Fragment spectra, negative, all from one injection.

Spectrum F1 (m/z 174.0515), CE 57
over 70%: [132.0295 [C4H6NO4- (loss of CH2N2)]	88.0395 [C3H6NO2- (loss of C2H2N2O2)]]
10 to 30%: [174.0523 [C5H8N3O4- (precursor)]	131.0821	116.9277	115.9197	115.0029 [C4H3O4- (loss of CH5N3)]	114.0189 [C4H4NO3- (loss of CH4N2O)]	99.9248]
up to 10%: [156.0410 [C5H6N3O3- (loss of H2O)]	109.8864	100.9322	94.0286	71.0128 [C3H3O2- (loss of C2H5N3O2)]	58.9540]
What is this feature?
C5H9N3O4, [M-H]-: Guanidinosuccinate or an isomer (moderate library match). OC(=O)C(CC(=O)O)NC(=N)N. It comes off at 2.8 min.

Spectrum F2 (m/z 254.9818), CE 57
over 70%: [254.9818 [C6H7O9S- (precursor)]	175.0243 [C6H7O6- (loss of SO3)]]
30 to 70%: [115.0029 [C4H3O4- (loss of C2H4O5S)]	87.0079 [C3H3O3- (loss of C3H4O6S)]]
10 to 30%: [71.0129 [C3H3O2- (loss of C3H4O7S)]]
up to 10%: [173.0086	112.9873 [C4HO4- (loss of C2H6O5S)]	111.0076	99.0080	96.9592	80.9643 [HO3S- (loss of C6H6O6)]	72.9920	59.0129 [C2H3O2- (loss of C4H4O7S)]]
Which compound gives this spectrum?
C6H7O9S-; most likely C6H8O9S as [M-H]-. No structure assigned. Confidence 0.99. It comes off at 2.8 min.
Structure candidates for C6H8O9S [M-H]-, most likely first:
- 8% ascorbic acid 2-sulfate, O=C1OC(C(O)CO)C(O)=C1OS(=O)(=O)O
- 8% Ascorbic acid 3-sulfate, O=C1OC(C(O)CO)C(OS(=O)(=O)O)=C1O
- 84% other

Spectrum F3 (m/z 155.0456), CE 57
over 70%: [155.0456 [C6H7N2O3- (precursor)]	109.0399 [C5H5N2O- (loss of CH2O2)]]
30 to 70%: [137.0349 [C6H5N2O2- (loss of H2O)]	93.0449 [C5H5N2- (loss of CH2O3)]]
10 to 30%: [81.0451 [C4H5N2- (loss of C2H2O3)]	72.9922 [C2HO3- (loss of C4H6N2)]]
up to 10%: [109.0188	95.0243]
Annotation?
Ion formula C6H7N2O3-; adduct and structure open. Confidence 1.00. It comes off at 2.8 min.

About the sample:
Mass spectrometer: Thermo Q Exactive HF hybrid Orbitrap
Sample metadata: medium: Brain Heart Infusion; material: bacterial growth medium; run type: medium control; chromatography: HILIC; ACQUITY UPLC BEH Amide (150 x 2.1mm,1.7um)
Title: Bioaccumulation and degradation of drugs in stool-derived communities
